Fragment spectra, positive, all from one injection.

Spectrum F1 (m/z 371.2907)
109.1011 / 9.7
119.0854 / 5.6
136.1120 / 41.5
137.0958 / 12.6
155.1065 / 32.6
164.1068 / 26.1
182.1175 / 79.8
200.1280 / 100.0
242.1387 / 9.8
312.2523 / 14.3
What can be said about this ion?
Ion formula C20H39N2O4+; adduct and structure open. Likely class: Fatty Acyls. It comes off at 5.5 min.
Peak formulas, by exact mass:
  m/z 109.1011 C8H13+
  m/z 119.0854 C9H11+
  m/z 136.1120 C9H14N+
  m/z 137.0958 C9H13O+
  m/z 155.1065 C9H15O2+
  m/z 164.1068 C10H14NO+
  m/z 182.1175 C10H16NO2+
  m/z 200.1280 C10H18NO3+
  m/z 242.1387 C12H20NO4+
  m/z 312.2523 C18H34NO3+ (C2H5NO lost)

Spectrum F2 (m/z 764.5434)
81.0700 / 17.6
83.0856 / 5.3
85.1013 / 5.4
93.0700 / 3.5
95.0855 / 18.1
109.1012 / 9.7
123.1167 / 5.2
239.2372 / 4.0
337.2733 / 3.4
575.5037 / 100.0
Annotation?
Level 3: PG 34:2 | C40H75O10P | [M+NH4]+. It comes off at 5.5 min.
Peak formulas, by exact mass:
  m/z 81.0700 C6H9+
  m/z 83.0856 C6H11+
  m/z 85.1013 C6H13+
  m/z 95.0855 C7H11+
  m/z 109.1012 C8H13+
  m/z 123.1167 C9H15+
  m/z 575.5037 C37H67O4+

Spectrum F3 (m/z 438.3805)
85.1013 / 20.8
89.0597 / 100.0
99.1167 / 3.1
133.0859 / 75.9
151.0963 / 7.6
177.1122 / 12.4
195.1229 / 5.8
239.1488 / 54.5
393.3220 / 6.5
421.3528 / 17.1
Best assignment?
Likely formula C23H48O6 ([M+NH4]+, ion C23H52NO6+). Likely class: Organooxygen compounds. It comes off at 5.5 min.
Chance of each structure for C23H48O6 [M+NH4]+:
  0.30 2-[2-[2-[2-(2-tridecoxyethoxy)ethoxy]ethoxy]ethoxy]ethanol, CCCCCCCCCCCCCOCCOCCOCCOCCOCCO
  0.70 something else
Peak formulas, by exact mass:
  m/z 85.1013 C6H13+
  m/z 151.0963 C6H15O4+
  m/z 195.1229 C8H19O5+
  m/z 239.1488 C10H23O6+
  m/z 393.3220 C21H45O6+ (C2H7N lost)
  m/z 421.3528 C23H49O6+ (NH3 lost)

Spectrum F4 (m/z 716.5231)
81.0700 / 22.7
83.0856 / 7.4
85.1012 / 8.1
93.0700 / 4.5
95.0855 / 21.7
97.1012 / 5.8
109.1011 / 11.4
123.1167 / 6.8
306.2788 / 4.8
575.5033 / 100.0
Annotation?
Level 3: PE 34:2 | C39H74NO8P | [M+H]+. It comes off at 5.6 min.
Peak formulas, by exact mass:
  m/z 81.0700 C6H9+
  m/z 83.0856 C6H11+
  m/z 85.1012 C6H13+
  m/z 93.0700 C7H9+
  m/z 95.0855 C7H11+
  m/z 97.1012 C7H13+
  m/z 109.1011 C8H13+
  m/z 123.1167 C9H15+
  m/z 306.2788 C20H36NO+
  m/z 575.5033 C37H67O4+

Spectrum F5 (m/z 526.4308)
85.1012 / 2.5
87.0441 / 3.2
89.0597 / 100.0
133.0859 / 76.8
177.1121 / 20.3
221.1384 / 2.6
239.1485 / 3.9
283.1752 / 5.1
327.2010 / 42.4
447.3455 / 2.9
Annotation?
Likely formula C27H56O8 ([M+NH4]+, ion C27H60NO8+). Likely class: Organooxygen compounds. It comes off at 5.6 min.
Chance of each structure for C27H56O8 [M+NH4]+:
  0.19 CCCCCCCCCCCCCOCCOCCOCCOCCOCCOCCOCCO
  0.10 CCCCCCCCCCCC(C)OCCOCCOCCOCCOCCOCCOCCO (in silico)
  0.71 something else
Peak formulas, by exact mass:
  m/z 283.1752 C12H27O7+
  m/z 327.2010 C14H31O8+

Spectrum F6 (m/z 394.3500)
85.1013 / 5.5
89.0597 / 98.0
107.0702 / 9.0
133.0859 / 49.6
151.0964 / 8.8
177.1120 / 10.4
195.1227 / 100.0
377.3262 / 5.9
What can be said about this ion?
Likely formula C21H44O5 ([M+NH4]+, ion C21H48NO5+). It comes off at 5.6 min.
Chance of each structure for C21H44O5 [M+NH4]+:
  0.13 2-[2-[2-(2-tridecoxyethoxy)ethoxy]ethoxy]ethanol, CCCCCCCCCCCCCOCCOCCOCCOCCO
  0.06 2-[2-[2-(2-tridecan-7-yloxyethoxy)ethoxy]ethoxy]ethanol, CCCCCCC(CCCCCC)OCCOCCOCCOCCO
  0.04 CCCCCCCCCCCC(C)OCCOCCOCCOCCO (in silico)
  0.77 something else
Peak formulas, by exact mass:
  m/z 85.1013 C6H13+
  m/z 107.0702 C4H11O3+
  m/z 151.0964 C6H15O4+
  m/z 195.1227 C8H19O5+
  m/z 377.3262 C21H45O5+ (NH3 lost)

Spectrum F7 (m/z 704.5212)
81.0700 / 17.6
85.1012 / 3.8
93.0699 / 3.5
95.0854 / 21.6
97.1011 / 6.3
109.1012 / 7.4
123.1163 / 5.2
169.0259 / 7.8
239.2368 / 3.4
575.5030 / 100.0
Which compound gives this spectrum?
Ion formula C38H75NO8P+; adduct and structure open. Likely class: Glycerophospholipids. It comes off at 5.6 min.
Peak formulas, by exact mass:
  m/z 81.0700 C6H9+
  m/z 95.0854 C7H11+
  m/z 97.1011 C7H13+
  m/z 109.1012 C8H13+
  m/z 123.1163 C9H15+
  m/z 169.0259 C4H10O5P+
  m/z 575.5030 C37H67O4+

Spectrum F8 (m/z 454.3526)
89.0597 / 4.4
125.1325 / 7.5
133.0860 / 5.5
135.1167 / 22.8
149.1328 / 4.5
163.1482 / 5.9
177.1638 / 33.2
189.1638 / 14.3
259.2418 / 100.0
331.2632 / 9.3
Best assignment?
Ion formula C26H48NO5+; adduct and structure open. Likely class: Prenol lipids. It comes off at 5.7 min.
Peak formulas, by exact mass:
  m/z 125.1325 C9H17+
  m/z 135.1167 C10H15+
  m/z 149.1328 C11H17+
  m/z 163.1482 C12H19+
  m/z 177.1638 C13H21+
  m/z 189.1638 C14H21+
  m/z 259.2418 C19H31+

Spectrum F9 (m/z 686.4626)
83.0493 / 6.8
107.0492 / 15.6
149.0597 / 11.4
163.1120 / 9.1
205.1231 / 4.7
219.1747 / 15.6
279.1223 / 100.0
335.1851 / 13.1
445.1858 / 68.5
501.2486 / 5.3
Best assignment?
Likely formula C40H60O8 ([M+NH4]+, ion C40H64NO8+). Likely class: Benzene and substituted derivatives. It comes off at 5.7 min.
Chance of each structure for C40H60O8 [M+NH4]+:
  0.19 CC(C)(C)c1cc(CCC(=O)OCC2(COC(=O)CCc3cc(C(C)(C)C)c(O)c(C(C)(C)C)c3)COCOC2)cc(C(C)(C)C)c1O (in silico)
  0.05 CC(COC=O)(COC(=O)CCc1cc(C(C)(C)C)c(O)c(C(C)(C)C)c1)COC(=O)CCc1cc(C(C)(C)C)c(O)c(C(C)(C)C)c1
  0.76 something else
Peak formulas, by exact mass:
  m/z 83.0493 C5H7O+
  m/z 107.0492 C7H7O+
  m/z 149.0597 C9H9O2+
  m/z 163.1120 C11H15O+
  m/z 205.1231 C13H17O2+
  m/z 219.1747 C15H23O+
  m/z 279.1223 C15H19O5+
  m/z 335.1851 C19H27O5+
  m/z 445.1858 C24H29O8+
  m/z 501.2486 C28H37O8+

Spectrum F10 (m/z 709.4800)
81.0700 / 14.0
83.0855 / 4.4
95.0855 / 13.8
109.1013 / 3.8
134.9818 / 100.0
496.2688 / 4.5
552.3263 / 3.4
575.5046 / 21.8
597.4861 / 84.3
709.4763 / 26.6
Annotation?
Likely formula C38H71O8P ([M+Na]+, ion C38H71NaO8P+). Likely class: Glycerophospholipids. It comes off at 5.8 min.
Chance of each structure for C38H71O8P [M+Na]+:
  0.30 CCCCCC=CCC=CCCCCCCCC(=O)OC(COC(=O)CCCCCCCCCCCCCCC)COP(=O)(O)OC
  0.05 CCCCCC=CCC=CCCCCCCCC(=O)OCC(COP(=O)(O)OC)OC(=O)CCCCCCCCCCCCCCC (in silico)
  0.04 CCCCCCC=CCC=CCCCCCCCC(=O)OC(COC(=O)CCCCCCCCCCCCCC)COP(=O)(O)OC
  0.03 CCCCCC=CCC=CCCCCCCCCCC(=O)OC(COC(=O)CCCCCCCCCCCCC)COP(=O)(O)OC
  0.58 something else
Peak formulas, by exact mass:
  m/z 81.0700 C6H9+
  m/z 83.0855 C6H11+
  m/z 95.0855 C7H11+
  m/z 134.9818 CH5NaO4P+
  m/z 575.5046 C37H67O4+
  m/z 709.4763 precursor

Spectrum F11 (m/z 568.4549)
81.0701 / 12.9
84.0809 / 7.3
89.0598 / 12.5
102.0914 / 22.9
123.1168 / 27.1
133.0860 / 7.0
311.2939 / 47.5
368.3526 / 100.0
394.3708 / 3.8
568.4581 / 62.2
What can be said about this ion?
Likely formula C33H61NO6 ([M+H]+, ion C33H62NO6+). Likely class: Fatty Acyls. It comes off at 5.8 min.
Chance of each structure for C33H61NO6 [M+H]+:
  0.22 CCCCCCCCCCCCCCCCCC(=O)OCCN1C(C)(C)CC(OC(=O)CCC(=O)O)CC1(C)C (in silico)
  0.78 something else
Peak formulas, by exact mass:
  m/z 81.0701 C6H9+
  m/z 84.0809 C5H10N+
  m/z 102.0914 C5H12NO+
  m/z 123.1168 C9H15+
  m/z 311.2939 C20H39O2+
  m/z 368.3526 C23H46NO2+
  m/z 568.4581 precursor

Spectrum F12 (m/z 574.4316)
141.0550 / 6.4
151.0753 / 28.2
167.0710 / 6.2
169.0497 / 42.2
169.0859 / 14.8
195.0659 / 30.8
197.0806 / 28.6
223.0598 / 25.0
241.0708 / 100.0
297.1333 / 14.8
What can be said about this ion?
Likely formula C31H56O8 ([M+NH4]+, ion C31H60NO8+). It comes off at 5.8 min.
Peak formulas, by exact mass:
  m/z 141.0550 C7H9O3+
  m/z 151.0753 C9H11O2+
  m/z 167.0710 C9H11O3+
  m/z 169.0497 C8H9O4+
  m/z 169.0859 C9H13O3+
  m/z 195.0659 C10H11O4+
  m/z 197.0806 C10H13O4+
  m/z 223.0598 C11H11O5+
  m/z 241.0708 C11H13O6+
  m/z 297.1333 C15H21O6+

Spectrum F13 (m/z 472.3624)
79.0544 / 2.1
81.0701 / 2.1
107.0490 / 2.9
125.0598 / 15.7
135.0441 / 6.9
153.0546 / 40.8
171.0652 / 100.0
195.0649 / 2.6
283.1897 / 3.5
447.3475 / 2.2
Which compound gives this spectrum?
Likely formula C26H46O6 ([M+NH4]+, ion C26H50NO6+). It comes off at 5.9 min.
Peak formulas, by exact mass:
  m/z 125.0598 C7H9O2+
  m/z 135.0441 C8H7O2+
  m/z 153.0546 C8H9O3+
  m/z 171.0652 C8H11O4+

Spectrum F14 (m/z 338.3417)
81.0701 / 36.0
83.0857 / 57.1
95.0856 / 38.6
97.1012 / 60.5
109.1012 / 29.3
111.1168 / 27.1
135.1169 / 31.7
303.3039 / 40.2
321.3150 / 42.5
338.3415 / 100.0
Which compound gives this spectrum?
Likely formula C22H43NO ([M+H]+, ion C22H44NO+). Likely class: Fatty Acyls. It comes off at 6.2 min.
Peak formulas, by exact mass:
  m/z 81.0701 C6H9+
  m/z 83.0857 C6H11+
  m/z 95.0856 C7H11+
  m/z 97.1012 C7H13+
  m/z 109.1012 C8H13+
  m/z 111.1168 C8H15+
  m/z 135.1169 C10H15+
  m/z 303.3039 C22H39+ (H2O + NH3 lost)
  m/z 321.3150 C22H41O+ (NH3 lost)
  m/z 338.3415 precursor

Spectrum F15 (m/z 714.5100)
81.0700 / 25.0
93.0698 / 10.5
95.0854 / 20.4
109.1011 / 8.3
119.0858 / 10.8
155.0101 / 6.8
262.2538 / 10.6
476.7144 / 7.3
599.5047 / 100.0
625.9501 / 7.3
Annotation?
Ion formula C39H73NO8P+; adduct and structure open. It comes off at 6.2 min.
Peak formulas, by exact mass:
  m/z 81.0700 C6H9+
  m/z 93.0698 C7H9+
  m/z 95.0854 C7H11+
  m/z 109.1011 C8H13+
  m/z 119.0858 C9H11+
  m/z 155.0101 C3H8O5P+
  m/z 262.2538 C18H32N+

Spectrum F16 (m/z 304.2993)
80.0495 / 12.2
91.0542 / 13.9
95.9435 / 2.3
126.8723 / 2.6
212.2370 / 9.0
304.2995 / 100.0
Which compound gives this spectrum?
Ion formula C21H38N+; adduct and structure open. It comes off at 6.3 min.
Peak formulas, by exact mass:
  m/z 80.0495 C5H6N+
  m/z 91.0542 C7H7+
  m/z 212.2370 C14H30N+ (C7H8 lost)
  m/z 304.2995 precursor

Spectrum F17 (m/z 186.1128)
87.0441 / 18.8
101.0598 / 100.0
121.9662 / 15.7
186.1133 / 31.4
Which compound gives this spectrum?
Ion formula C9H16NO3+; adduct and structure open. It comes off at 6.4 min.
Peak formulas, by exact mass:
  m/z 87.0441 C4H7O2+ (C5H9NO lost)
  m/z 101.0598 C5H9O2+ (C4H7NO lost)
  m/z 186.1133 precursor

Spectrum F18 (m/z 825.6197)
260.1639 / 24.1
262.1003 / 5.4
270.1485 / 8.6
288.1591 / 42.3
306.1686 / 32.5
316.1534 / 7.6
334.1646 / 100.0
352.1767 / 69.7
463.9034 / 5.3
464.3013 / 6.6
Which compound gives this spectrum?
No annotation. It comes off at 6.4 min.

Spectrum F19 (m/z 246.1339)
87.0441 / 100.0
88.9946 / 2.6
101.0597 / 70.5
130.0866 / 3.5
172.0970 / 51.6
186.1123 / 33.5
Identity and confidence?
Likely formula C11H19NO5 ([M+H]+, ion C11H20NO5+). It comes off at 6.5 min.
Chance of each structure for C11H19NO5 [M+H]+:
  0.14 CCC(=O)OCCN(CCOC(C)=O)C(C)=O (in silico)
  0.05 CCC(=O)N(CCOC(C)=O)CCOC(C)=O (in silico)
  0.81 something else
Peak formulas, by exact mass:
  m/z 87.0441 C4H7O2+
  m/z 101.0597 C5H9O2+
  m/z 172.0970 C8H14NO3+ (C3H6O2 lost)
  m/z 186.1123 C9H16NO3+ (C2H4O2 lost)

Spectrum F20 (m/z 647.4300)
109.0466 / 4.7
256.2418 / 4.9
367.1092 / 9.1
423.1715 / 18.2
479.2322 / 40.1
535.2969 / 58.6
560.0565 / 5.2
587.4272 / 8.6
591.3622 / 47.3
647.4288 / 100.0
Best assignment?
Unknown. It comes off at 6.6 min.

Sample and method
Source: Zea mays, Bacillus subtilis
Acquired on: Q-Exactive
Preparation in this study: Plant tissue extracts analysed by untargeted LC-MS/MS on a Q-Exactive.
Time: time point T4
Material: root
Project: Corn Time Laps II
